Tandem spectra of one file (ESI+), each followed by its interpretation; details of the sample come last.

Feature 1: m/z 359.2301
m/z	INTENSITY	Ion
75.056	0.06	C2H7N2O+
86.097	1.00	C5H12N+
143.118	0.54	C7H15N2O+
171.113	0.16	C8H15N2O2+
189.124	0.42	C8H17N2O3+
Interpretation: Ion C16H31N4O5+, likely [M+H]+ of C16H30N4O5; structure open. Class: Polypeptides. Confidence 0.96. Observed at 2.8 min.

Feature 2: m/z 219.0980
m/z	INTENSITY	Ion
82.066	0.05	C5H8N+
84.045	0.22	C4H6NO+
86.097	0.15	C5H12N+
110.061	0.04	C6H8NO+
128.071	0.15	C6H10NO2+ (C2H5NO3 lost)
130.050	0.36	C5H8NO3+ (C3H7NO2 lost)
136.931	0.18
154.942	0.36
156.066	1.00	C7H10NO3+ (CH5NO2 lost)
172.953	0.57
173.092	0.17	C7H13N2O3+ (CH2O2 lost)
190.963	0.09
195.968	0.07
219.098	0.07	precursor
Interpretation: Ion C8H15N2O5+, likely [M+H]+ of C8H14N2O5; structure open. Class: Carboxylic acids and derivatives. Confidence 0.94. Observed at 0.7 min.
Possible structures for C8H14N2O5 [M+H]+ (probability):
  5-amino-2-[[(1R)-1-carboxyethyl]amino]-5-oxopentanoic acid, CC(NC(CCC(N)=O)C(=O)O)C(=O)O 0.30
  something else 0.70

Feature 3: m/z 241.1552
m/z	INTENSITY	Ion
91.055	0.05	C7H7+
137.060	1.00	C8H9O2+
154.087	0.39	C8H12NO2+ (C4H9NO lost)
196.097	0.74	C10H14NO3+ (C2H7N lost)
Interpretation: Ion C12H21N2O3+, likely [M+NH4]+ of C12H17NO3; structure open. Class: Phenols. Confidence 0.87. Observed at 2.5 min.
Possible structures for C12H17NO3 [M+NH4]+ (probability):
  N-[2-(3,4-dihydroxyphenyl)ethyl]butanamide, CCCC(=O)NCCc1ccc(O)c(O)c1 (in silico) 0.21
  something else 0.79

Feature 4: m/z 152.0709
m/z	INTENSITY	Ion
79.055	0.05	C6H7+ (C2H3NO2 lost)
84.081	0.04
88.005	0.11
106.066	0.18	C7H8N+ (CH2O2 lost)
107.050	0.96	C7H7O+ (CH3NO lost)
109.028	0.07	C6H5O2+ (C2H5N lost)
115.964	0.04
134.060	0.21	C8H8NO+ (H2O lost)
135.044	0.88	C8H7O2+ (NH3 lost)
152.071	1.00	precursor
Interpretation: Ion formula C8H10NO2+; adduct and structure open. Class: Phenols. Confidence 1.00. Observed at 1.0 min.

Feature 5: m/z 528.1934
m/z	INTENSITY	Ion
81.034	0.14	C5H5O+
85.029	0.05	C4H5O2+
97.029	0.16	C5H5O2+
99.045	0.06	C5H7O2+
109.029	1.00	C6H5O2+
127.039	0.70	C6H7O3+
169.050	0.16	C8H9O4+
187.060	0.36	C8H11O5+
229.071	0.08	C10H13O6+
247.082	0.15	C10H15O7+
Interpretation: Ion C20H34NO15+, likely [M+NH4]+ of C20H30O15; structure open. Class: Carboxylic acids and derivatives. Confidence 0.99. Observed at 3.2 min.

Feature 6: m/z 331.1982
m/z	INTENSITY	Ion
83.061	0.08	C4H7N2+
84.045	0.10	C4H6NO+
86.097	1.00	C5H12N+
90.056	0.11	C3H8NO2+
129.103	0.05	C6H13N2O+
131.118	0.19	C6H15N2O+
196.145	0.14	C10H18N3O+
197.129	0.14	C10H17N2O2+
200.103	0.25	C8H14N3O3+
201.088	0.16	C8H13N2O4+
208.097	0.05	C11H14NO3+
214.156	0.06	C10H20N3O2+
218.113	0.13
225.124	0.13	C11H17N2O3+
242.150	0.21	C11H20N3O3+ (C3H7NO2 lost)
307.968	0.04
313.187	0.06
Interpretation: Ion C14H27N4O5+, likely [M+H]+ of C14H26N4O5; structure open. Confidence 1.00. Observed at 1.0 min.
Possible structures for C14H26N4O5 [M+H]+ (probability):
  Leu-Gln-Ala, CC(C)CC(N)C(=O)NC(CCC(N)=O)C(=O)NC(C)C(=O)O 0.17
  Ile-Gln-Ala, CCC(C)C(N)C(=O)NC(CCC(N)=O)C(=O)NC(C)C(=O)O 0.13
  something else 0.70

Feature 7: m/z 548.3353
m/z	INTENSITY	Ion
86.097	0.15	C5H12N+
125.000	0.06	C2H6O4P+
184.074	1.00	C5H15NO4P+
548.336	0.19	precursor
Interpretation: Ion formula C27H51NO8P+; adduct and structure open. Confidence 0.94. Observed at 5.9 min.

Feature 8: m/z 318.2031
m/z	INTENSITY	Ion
86.097	0.37	C5H12N+
111.092	0.05	C6H11N2+
114.092	0.06	C6H12NO+
132.102	0.53	C6H14NO2+
141.103	0.04	C7H13N2O+
159.113	0.68	C7H15N2O2+
173.129	0.29	C8H17N2O2+
187.108	0.66	C8H15N2O3+
201.123	0.12	C9H17N2O3+
219.134	1.00	C9H19N2O4+ (C5H9NO lost)
300.192	0.05
Interpretation: Ion C14H28N3O5+, likely [M+H]+ of C14H27N3O5; structure open. Class: Polypeptides. Confidence 1.00. Observed at 2.7 min.

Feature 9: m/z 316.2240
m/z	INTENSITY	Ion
86.097	1.00	C5H12N+
132.102	0.15	C6H14NO2+
157.134	0.42	C8H17N2O+
185.129	0.32	C9H17N2O2+
203.139	0.18	C9H19N2O3+
Interpretation: Ion C15H30N3O4+, likely [M+H]+ of C15H29N3O4; structure open. Confidence 1.00. Observed at 2.9 min.
Possible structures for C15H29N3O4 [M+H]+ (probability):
  Leu-Ala-Leu, CC(C)CC(N)C(=O)NC(C)C(=O)NC(CC(C)C)C(=O)O 0.13
  something else 0.87

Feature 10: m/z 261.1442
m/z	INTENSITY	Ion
81.034	0.05
84.045	0.04	C4H6NO+
84.081	0.05	C5H10N+
86.097	1.00	C5H12N+
98.985	0.10
109.029	0.07
130.050	0.08	C5H8NO3+
148.061	0.29	C5H10NO4+
261.144	0.11	precursor
Interpretation: C11H20N2O5, [M+H]+: Leu-Glu or an isomer (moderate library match). CC(C)CC(N)C(=O)NC(CCC(=O)O)C(=O)O The isomer Isoleucylglutamate (CCC(C)C(N)C(=O)NC(CCC(=O)O)C(=O)O) fits about as well. Belongs to Organic acids and derivatives > Carboxylic acids and derivatives. Observed at 0.8 min.

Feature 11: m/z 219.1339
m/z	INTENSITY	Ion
86.097	0.90	C5H12N+
87.056	0.09	C3H7N2O+
128.108	0.06	C7H14NO+ (C2H5NO3 lost)
132.102	1.00	C6H14NO2+ (C3H5NO2 lost)
136.077	0.06	C8H10NO+ (CH9NO3 lost)
136.932	0.06
154.942	0.13
172.953	0.21
173.129	0.64	C8H17N2O2+ (CH2O2 lost)
175.120	0.06
201.123	0.09
219.134	0.19	precursor
Interpretation: Ion C9H19N2O4+, likely [M+H]+ of C9H18N2O4; structure open. Class: Carboxylic acids and derivatives. Confidence 0.93. Observed at 0.9 min.
Possible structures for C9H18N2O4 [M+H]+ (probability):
  Serylleucine, CC(C)CC(NC(=O)C(N)CO)C(=O)O 0.30
  Ser-Ile, CCC(C)C(NC(=O)C(N)CO)C(=O)O 0.06
  something else 0.64

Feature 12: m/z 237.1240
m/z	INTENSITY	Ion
120.081	0.94	C8H10N+
166.087	1.00	C9H12NO2+ (C3H5NO lost)
183.913	0.07
191.118	0.07	C11H15N2O+ (CH2O2 lost)
201.924	0.04
213.923	0.18
237.123	0.05	precursor
Interpretation: Ion C12H17N2O3+, likely [M+H]+ of C12H16N2O3; structure open. Class: Carboxylic acids and derivatives. Confidence 0.97. Observed at 1.6 min.
Possible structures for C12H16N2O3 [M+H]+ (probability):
  Ala-phe, CC(N)C(=O)NC(Cc1ccccc1)C(=O)O 0.33
  beta-Ala-Phe, NCCC(=O)NC(Cc1ccccc1)C(=O)O 0.04
  something else 0.63

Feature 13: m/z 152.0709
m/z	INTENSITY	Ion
79.055	0.08	C6H7+ (C2H3NO2 lost)
88.005	0.13
106.066	0.18	C7H8N+ (CH2O2 lost)
107.050	1.00	C7H7O+ (CH3NO lost)
109.029	0.07	C6H5O2+ (C2H5N lost)
110.072	0.04
115.965	0.05
129.021	0.04
134.060	0.28	C8H8NO+ (H2O lost)
135.044	0.90	C8H7O2+ (NH3 lost)
152.071	0.93	precursor
Interpretation: Ion formula C8H10NO2+; adduct and structure open. Class: Phenols. Confidence 1.00. Observed at 2.5 min.

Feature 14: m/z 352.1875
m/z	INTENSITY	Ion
86.097	0.27	C5H12N+
132.102	0.14	C6H14NO2+
136.076	0.97	C8H10NO+
193.098	1.00	C10H13N2O2+
221.092	0.12	C11H13N2O3+
Interpretation: Ion C17H26N3O5+, likely [M+H]+ of C17H25N3O5; structure open. Confidence 0.94. Observed at 2.7 min.
Possible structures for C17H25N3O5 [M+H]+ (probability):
  Gly-Tyr-Ile, CCC(C)C(NC(=O)C(Cc1ccc(O)cc1)NC(=O)CN)C(=O)O 0.11
  Gly-Tyr-Leu, CC(C)CC(NC(=O)C(Cc1ccc(O)cc1)NC(=O)CN)C(=O)O 0.10
  something else 0.79

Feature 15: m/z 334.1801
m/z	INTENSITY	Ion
86.097	1.00	C5H12N+
98.985	0.06
104.053	0.09	C4H10NS+
133.032	0.05	C5H9O2S+
150.059	0.35	C5H12NO2S+
157.134	0.40	C8H17N2O+
185.129	0.34	C9H17N2O2+
221.096	0.27	C8H17N2O3S+
Interpretation: Ion C14H28N3O4S+, likely [M+H]+ of C14H27N3O4S; structure open. Class: Polypeptides. Confidence 1.00. Observed at 2.6 min.
Possible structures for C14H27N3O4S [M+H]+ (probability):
  Ile-Ala-Met, CCC(C)C(N)C(=O)NC(C)C(=O)NC(CCSC)C(=O)O 0.50
  something else 0.50

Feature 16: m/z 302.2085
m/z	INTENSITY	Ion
84.081	0.05	C5H10N+
86.097	0.30	C5H12N+
129.103	0.05	C6H13N2O+
132.102	0.47	C6H14NO2+
143.118	1.00	C7H15N2O+
157.134	0.09	C8H17N2O+
171.113	0.77	C8H15N2O2+
194.941	0.21
203.139	0.51	C9H19N2O3+ (C5H9NO lost)
212.952	0.04
217.957	0.09
237.909	0.07
Interpretation: Ion C14H28N3O4+, likely [M+H]+ of C14H27N3O4; structure open. Class: Polypeptides. Confidence 0.98. Observed at 2.7 min.
Possible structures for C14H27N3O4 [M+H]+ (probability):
  Val-Ala-Ile, CCC(C)C(NC(=O)C(C)NC(=O)C(N)C(C)C)C(=O)O 0.12
  Val-Ala-Leu, CC(C)CC(NC(=O)C(C)NC(=O)C(N)C(C)C)C(=O)O 0.09
  something else 0.79

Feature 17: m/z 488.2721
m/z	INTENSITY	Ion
86.097	1.00	C5H12N+
129.103	0.04	C6H13N2O+
141.103	0.04	C7H13N2O+
148.061	0.08	C5H10NO4+
183.113	0.12	C9H15N2O2+
200.140	0.18	C9H18N3O2+
211.108	0.09	C10H15N2O3+
228.135	0.46	C10H18N3O3+
261.145	0.24	C11H21N2O5+
296.196	0.05
341.218	0.06	C15H33O8+
Interpretation: Ion C21H38N5O8+, likely [M+H]+ of C21H37N5O8; structure open. Confidence 0.97. Observed at 2.7 min.

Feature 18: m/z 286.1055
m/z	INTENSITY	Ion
86.097	0.14	C5H12N+
104.108	1.00	C5H14NO+
125.000	0.05	C2H6O4P+
184.074	0.43	C5H15NO4P+
268.095	0.08	C9H19NO6P+ (H2O lost)
286.105	0.19	precursor
Interpretation: Ion formula C9H21NO7P+; adduct and structure open. Class: Glycerophospholipids. Confidence 0.99. Observed at 0.6 min.
Possible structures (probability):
  alpha-lysophosphatidylcholine, C[N+](C)(C)CCOP(=O)(O)OCC(CO)OC=O as [M+H]+ 0.23
  C[N+](C)(C)CCOP(=O)([O-])OCC(O)COC=O as [M+H]+ (in silico) 0.14
  something else 0.63

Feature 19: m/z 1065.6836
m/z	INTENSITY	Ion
86.097	0.15	C5H12N+
104.108	1.00	C5H14NO+
146.982	0.12	C2H5NaO4P+
339.289	0.04	C19H40NaO3+
485.265	0.52
544.338	0.54
745.857	0.04
769.695	0.04
Interpretation: Ion formula C52H104N2NaO14P2+; adduct and structure open. Class: Glycerophospholipids. Confidence 0.99. Observed at 6.0 min.

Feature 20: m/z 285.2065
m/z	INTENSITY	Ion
79.055	0.07	C6H7+
81.071	0.25	C6H9+
93.071	0.16	C7H9+
95.086	0.38	C7H11+
107.086	0.30	C8H11+
109.102	0.14	C8H13+
111.081	0.39	C7H11O+
119.086	0.08	C9H11+
121.102	0.18	C9H13+
125.096	0.11	C8H13O+
133.101	0.18	C10H13+
135.117	0.10	C10H15+
147.117	0.16	C11H15+
149.133	0.12	C11H17+
161.133	0.07
173.133	0.10	C13H17+
189.164	1.00	C14H21+ (C2H8O4 lost)
207.174	0.10	C14H23O+ (C2H6O3 lost)
213.164	0.09	C16H21+ (H8O4 lost)
225.185	0.50	C14H25O2+ (C2H4O2 lost)
249.185	0.64	C16H25O2+ (2 H2O lost)
267.195	0.12
Interpretation: Ion formula C16H29O4+; adduct and structure open. Confidence 1.00. Observed at 5.0 min.

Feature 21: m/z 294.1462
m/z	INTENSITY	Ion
84.045	0.07	C4H6NO+
84.081	0.42	C5H10N+
86.097	0.08	C5H12N+
88.040	0.04
120.081	1.00	C8H10N+
129.102	0.12	C6H13N2O+
130.050	0.35	C5H8NO3+
147.077	0.60	C5H11N2O3+
147.113	0.04	C6H15N2O2+
156.077	0.05
276.144	0.06
277.120	0.09	C14H17N2O4+ (NH3 lost)
294.145	0.10	precursor
Interpretation: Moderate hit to Phe-Gln, NC(=O)CCC(NC(=O)C(N)Cc1ccccc1)C(=O)O; C14H19N3O4 as [M+H]+. The formula is firmer than the structure. Compound class: Organic acids and derivatives > Carboxylic acids and derivatives. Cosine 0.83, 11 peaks. Observed at 0.9 min.

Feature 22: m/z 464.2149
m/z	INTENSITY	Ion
120.081	1.00	C8H10N+
125.072	0.12	C6H9N2O+
184.108	0.18	C8H14N3O2+
195.077	0.20	C9H11N2O3+
212.103	0.16	C9H14N3O3+
217.134	0.26	C13H17N2O+
227.118	0.21	C14H15N2O+
245.129	0.11	C14H17N2O2+
253.120	0.23	C12H17N2O4+
254.129	0.27	C15H16N3O+
255.113	0.24	C15H15N2O2+
300.135	0.30	C16H18N3O3+
324.136	0.06	C18H18N3O3+
341.162	0.15	C18H21N4O3+
342.146	0.27	C18H20N3O4+
350.171	0.15
359.172	0.22	C18H23N4O4+
411.168	0.08	C21H23N4O5+ (2 H2O + NH3 lost)
429.178	0.13	C21H25N4O6+ (H2O + NH3 lost)
430.163	0.11
446.206	0.08	C21H28N5O6+ (H2O lost)
464.214	0.17	precursor
Interpretation: Ion C21H30N5O7+, likely [M+H]+ of C21H29N5O7; structure open. Class: Polypeptides. Confidence 0.99. Observed at 2.6 min.
Possible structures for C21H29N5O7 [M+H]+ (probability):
  NC(=O)CC(N)C(=O)N1CCCC1C(=O)NC(Cc1ccccc1)C(=O)NC(CO)C(=O)O (in silico) 0.24
  something else 0.76

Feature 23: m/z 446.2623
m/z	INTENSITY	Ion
86.097	0.68	C5H12N+
141.102	0.11	C7H13N2O+
155.118	0.16	C8H15N2O+
183.113	0.12	C9H15N2O2+
200.140	1.00	C9H18N3O2+
219.134	0.10
228.135	0.34	C10H18N3O3+
341.220	0.11	C16H29N4O4+
Interpretation: Ion C19H36N5O7+, likely [M+H]+ of C19H35N5O7; structure open. Class: Polypeptides. Confidence 0.99. Observed at 2.7 min.
Possible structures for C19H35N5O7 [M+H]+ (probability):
  Asn-Leu-Leu-Ser, CC(C)CC(NC(=O)C(N)CC(N)=O)C(=O)NC(CC(C)C)C(=O)NC(CO)C(=O)O 0.15
  something else 0.85

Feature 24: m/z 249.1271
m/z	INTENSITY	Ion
104.053	0.16	C4H10NS+
133.032	0.24	C5H9O2S+
150.059	1.00	C5H12NO2S+ (C5H9NO lost)
155.119	0.08	C8H15N2O+ (C2H6O2S lost)
203.048	0.14
203.122	0.04	C9H19N2OS+ (CH2O2 lost)
225.915	0.05
249.127	0.19	precursor
Interpretation: Ion C10H21N2O3S+, likely [M+H]+ of C10H20N2O3S; structure open. Class: Carboxylic acids and derivatives. Confidence 0.98. Observed at 1.0 min.
Possible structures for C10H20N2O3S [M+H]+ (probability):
  CSCCC(NC(=O)C(N)C(C)C)C(=O)O 0.10
  something else 0.90

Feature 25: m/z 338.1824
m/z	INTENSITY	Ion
84.081	0.07	C5H10N+
86.097	0.04	C5H12N+
91.954	0.02
98.061	0.02	C5H8NO+
112.087	0.13	C5H10N3+
115.087	0.04	C5H11N2O+
116.071	0.05	C5H10NO2+
129.103	0.04	C6H13N2O+
132.102	0.03	C6H14NO2+
136.076	0.16	C8H10NO+
140.082	0.06	C6H10N3O+
156.065	0.03	C7H10NO3+
157.108	0.04	C6H13N4O+
158.093	0.08	C6H12N3O2+
175.119	0.39	C6H15N4O2+
206.092	0.04
271.338	0.02
278.149	0.06
279.134	0.06	C14H19N2O4+ (CH5N3 lost)
304.131	0.04
321.156	0.23	C15H21N4O4+ (NH3 lost)
338.182	1.00	precursor
Interpretation: Ion C15H24N5O4+, likely [M+H]+ of C15H23N5O4; structure open. Class: Carboxylic acids and derivatives. Confidence 0.98. Observed at 0.8 min.
Possible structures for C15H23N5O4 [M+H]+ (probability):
  Arginyltyrosine, N=C(N)NCCCC(N)C(=O)NC(Cc1ccc(O)cc1)C(=O)O 0.44
  Kyotorphin, N=C(N)NCCCC(NC(=O)C(N)Cc1ccc(O)cc1)C(=O)O 0.25
  something else 0.31

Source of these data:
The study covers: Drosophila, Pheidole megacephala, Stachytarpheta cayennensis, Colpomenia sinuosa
MS platform: Q Exactive
This injection: extract: methanol-water (4:1); method: C18 reverse phase, positive mode, Q Exactive; latitude and longitude as deposited: 21.62 N, 158.02 W; material: insect
Study: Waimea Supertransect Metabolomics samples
